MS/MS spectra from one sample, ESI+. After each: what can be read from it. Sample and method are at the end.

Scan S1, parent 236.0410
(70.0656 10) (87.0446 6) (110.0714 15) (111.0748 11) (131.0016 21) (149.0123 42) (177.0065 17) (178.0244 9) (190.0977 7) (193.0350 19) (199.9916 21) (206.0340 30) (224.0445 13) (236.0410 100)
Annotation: Ion formula C6H12KN3NaO3+; adduct and structure open. This ion alone may not settle the call. (p = 0.92). Elutes at 0.3 min.
Fragment ions: 70.0656: C4H8N+; 87.0446: C4H7O2+; 110.0714: C5H8N3+; 131.0016: C5H4KN2+; 149.0123: C5H6KN2O+ (loss of CH6NNaO2); 177.0065: C6H6KN2O2+ (loss of H6NNaO); 178.0244: C5H10KNNaO2+ (loss of CH2N2O); 193.0350: C5H11KN2NaO2+ (loss of HNCO); 236.0410: precursor

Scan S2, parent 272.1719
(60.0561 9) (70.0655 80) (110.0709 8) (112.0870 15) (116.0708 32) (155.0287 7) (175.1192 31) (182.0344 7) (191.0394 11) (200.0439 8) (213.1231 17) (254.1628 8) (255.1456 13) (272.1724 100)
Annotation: Likely formula C11H21N5O3 ([M+H]+, ion C11H22N5O3+). Class: Carboxylic acids and derivatives. (p = 0.94). Elutes at 0.3 min.
Fragment ions: 70.0655: C4H8N+; 110.0709: C5H8N3+; 112.0870: C5H10N3+; 116.0708: C5H10NO2+; 175.1192: C6H15N4O2+ (loss of C5H7NO); 213.1231: C10H17N2O3+ (loss of CH5N3); 255.1456: C11H19N4O3+ (loss of NH3); 272.1724: precursor
Possible structures for C11H21N5O3 [M+H]+ (probability): NC(N)=NCCCC(N)C(=O)N1CCCC1C(=O)O, p=40%; Prolylarginine, N=C(N)NCCCC(NC(=O)C1CCCN1)C(=O)O, p=7%; other, p=53%

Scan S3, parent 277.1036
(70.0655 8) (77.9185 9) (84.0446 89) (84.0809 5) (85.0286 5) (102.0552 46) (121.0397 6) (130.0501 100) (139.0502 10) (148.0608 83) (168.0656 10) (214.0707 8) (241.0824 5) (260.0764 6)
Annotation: Level 2: .gamma.-Glutamyl-L-glutamic Acid | C10H16N2O7 | [M+H]+ | NC(CCC(=O)NC(CCC(=O)O)C(=O)O)C(=O)O A positional isomer or stereoisomer could give the same spectrum. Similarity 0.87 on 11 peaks. Elutes at 0.3 min.
Fragment ions: 70.0655: C4H8N+; 84.0446: C4H6NO+; 84.0809: C5H10N+; 85.0286: C4H5O2+; 102.0552: C4H8NO2+ (piece *CCC(N)C(=O)O); 130.0501: C5H8NO3+ (piece *C(=O)CCC(N)C(=O)O); 148.0608: C5H10NO4+ (piece *NC(CCC(=O)O)C(=O)O); 168.0656: C8H10NO3+; 214.0707: C9H12NO5+ (loss of CH5NO2); 241.0824: C10H13N2O5+ (loss of 2 H2O); 260.0764: C10H14NO7+ (loss of NH3)

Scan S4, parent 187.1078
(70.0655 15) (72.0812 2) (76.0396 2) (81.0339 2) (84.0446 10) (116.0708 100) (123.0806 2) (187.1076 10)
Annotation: Likely formula C8H14N2O3 ([M+H]+, ion C8H15N2O3+). (p = 0.94). Elutes at 0.3 min.
Fragment ions: 70.0655: C4H8N+; 84.0446: C4H6NO+; 116.0708: C5H10NO2+ (loss of C3H5NO); 187.1076: precursor
Possible structures for C8H14N2O3 [M+H]+ (probability): Alanyl-proline, CC(N)C(=O)N1CCCC1C(=O)O, p=44%; other, p=56%

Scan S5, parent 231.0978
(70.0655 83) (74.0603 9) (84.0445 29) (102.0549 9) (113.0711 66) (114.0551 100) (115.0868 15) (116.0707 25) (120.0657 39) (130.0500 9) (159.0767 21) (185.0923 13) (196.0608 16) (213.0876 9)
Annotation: Ion formula C9H15N2O5+; adduct and structure open. Class: Carboxylic acids and derivatives. (p = 0.99). Elutes at 0.3 min.
Fragment ions: 70.0655: C4H8N+; 74.0603: C3H8NO+; 84.0445: C4H6NO+; 102.0549: C4H8NO2+; 113.0711: C5H9N2O+; 114.0551: C5H8NO2+; 115.0868: C5H11N2O+; 116.0707: C5H10NO2+; 120.0657: C4H10NO3+; 130.0500: C5H8NO3+; 159.0767: C6H11N2O3+ (loss of C3H4O2); 185.0923: C8H13N2O3+ (loss of CH2O2); 196.0608: C9H10NO4+ (loss of H2O + NH3); 213.0876: C9H13N2O4+ (loss of H2O)

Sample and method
Organism: Homo sapiens
Instrument: Q Exactive
Material: skin swab
Data set: Pharm vs Control Skin study
